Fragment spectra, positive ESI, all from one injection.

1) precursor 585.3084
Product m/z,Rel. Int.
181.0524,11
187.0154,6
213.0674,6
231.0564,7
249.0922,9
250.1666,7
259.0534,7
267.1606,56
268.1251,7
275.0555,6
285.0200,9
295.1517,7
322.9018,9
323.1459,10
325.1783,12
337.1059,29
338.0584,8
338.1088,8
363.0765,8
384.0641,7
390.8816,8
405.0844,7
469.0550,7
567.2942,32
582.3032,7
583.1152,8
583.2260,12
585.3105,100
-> Formula only (level 4): C27H37FN10O4, [M+H]+. Retention time: 2.6 min.
Annotated peaks: 585.3105: C27H38FN10O4+ (precursor); 567.2942: C27H36FN10O3+ loss of H2O; 338.0584: C17H9FN3O4+; 268.1251: C16H15FN3+; 187.0154: C6H4FN2O4+; 181.0524: C7H6FN4O+

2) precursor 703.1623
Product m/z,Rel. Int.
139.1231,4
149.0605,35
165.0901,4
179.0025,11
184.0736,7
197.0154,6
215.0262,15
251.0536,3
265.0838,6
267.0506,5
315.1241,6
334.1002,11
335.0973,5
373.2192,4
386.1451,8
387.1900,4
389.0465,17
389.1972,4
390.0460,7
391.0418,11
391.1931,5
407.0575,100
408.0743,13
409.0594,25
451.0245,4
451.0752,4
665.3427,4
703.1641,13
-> Formula only (level 4): ion C28H32FN2O18+; adduct uncertain. Retention time: 5.3 min.
Annotated peaks: 703.1641: C28H32FN2O18+ (precursor); 408.0743: C18H15FNO9+

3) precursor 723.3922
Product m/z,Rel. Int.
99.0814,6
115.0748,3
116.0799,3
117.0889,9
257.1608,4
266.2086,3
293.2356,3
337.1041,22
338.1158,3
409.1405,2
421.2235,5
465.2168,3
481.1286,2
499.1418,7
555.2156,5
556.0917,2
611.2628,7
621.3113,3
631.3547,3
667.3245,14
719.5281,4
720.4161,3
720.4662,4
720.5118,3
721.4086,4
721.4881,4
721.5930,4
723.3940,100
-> C39H48FN10O3+ fits the precursor and fragments; [M+H]+ of C39H47FN10O3. Structure not assigned. Retention time: 8.3 min.
Annotated peaks: 723.3940: C39H48FN10O3+ (precursor); 667.3245: C35H40FN10O3+ loss of C4H8; 621.3113: C35H38FN8O2+; 611.2628: C31H32FN10O3+; 555.2156: C28H26FN9O3+•; 499.1418: C23H16FN10O3+; 481.1286: C23H14FN10O2+; 266.2086: C12H24N7+; 115.0748: C6H11O2+; 99.0814: C6H11O+

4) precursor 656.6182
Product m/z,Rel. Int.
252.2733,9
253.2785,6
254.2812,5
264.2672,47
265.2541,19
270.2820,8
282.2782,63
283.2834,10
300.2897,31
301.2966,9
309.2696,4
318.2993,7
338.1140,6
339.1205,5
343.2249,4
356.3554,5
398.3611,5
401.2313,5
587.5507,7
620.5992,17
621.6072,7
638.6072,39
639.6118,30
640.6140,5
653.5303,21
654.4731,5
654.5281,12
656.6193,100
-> Likely formula C40H81NO5 ([M+H]+, ion C40H82NO5+). Retention time: 9.0 min.
Annotated peaks: 656.6193: C40H82NO5+ (precursor); 638.6072: C40H80NO4+ loss of H2O; 620.5992: C40H78NO3+ loss of 2 H2O; 318.2993: C18H40NO3+; 300.2897: C18H38NO2+; 282.2782: C18H36NO+; 265.2541: C18H33O+

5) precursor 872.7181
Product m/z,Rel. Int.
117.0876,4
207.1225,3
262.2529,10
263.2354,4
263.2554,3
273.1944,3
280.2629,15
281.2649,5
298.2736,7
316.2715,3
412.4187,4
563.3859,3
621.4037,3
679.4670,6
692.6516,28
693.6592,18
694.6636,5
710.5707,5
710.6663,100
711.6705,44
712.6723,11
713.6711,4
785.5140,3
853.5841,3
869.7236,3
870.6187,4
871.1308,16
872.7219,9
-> Likely formula C50H97NO10 ([M+H]+, ion C50H98NO10+). Retention time: 9.2 min.
Annotated peaks: 872.7219: C50H98NO10+ (precursor); 710.6663: C44H88NO5+; 693.6592: C48H85O2+; 692.6516: C48H84O2+•; 298.2736: C18H36NO2+; 280.2629: C18H34NO+; 262.2529: C18H32N+

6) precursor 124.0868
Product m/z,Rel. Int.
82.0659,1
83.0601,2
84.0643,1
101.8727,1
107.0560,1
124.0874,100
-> Composition C6H10N3+; not identified further. Retention time: 11.0 min.
Annotated peaks: 124.0874: C6H10N3+ (precursor); 83.0601: C4H7N2+ loss of C2H3N; 82.0659: C5H8N+ loss of CH2N2

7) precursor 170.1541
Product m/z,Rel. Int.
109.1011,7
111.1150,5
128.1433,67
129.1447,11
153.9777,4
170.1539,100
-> Likely formula C10H19NO ([M+H]+, ion C10H20NO+). Retention time: 11.1 min.
Annotated peaks: 170.1539: C10H20NO+ (precursor); 128.1433: C8H18N+ loss of C2H2O; 109.1011: C8H13+ loss of C2H7NO
Chance of each structure for C10H19NO [M+H]+: N-oct-7-enylacetamide, C=CCCCCCCNC(C)=O, p=0.11; other, p=0.89

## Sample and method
Organism or sample type: Homo sapiens
Acquired on: maXis
Sample: material: feces
Dataset: Danone fermentation study
Accession: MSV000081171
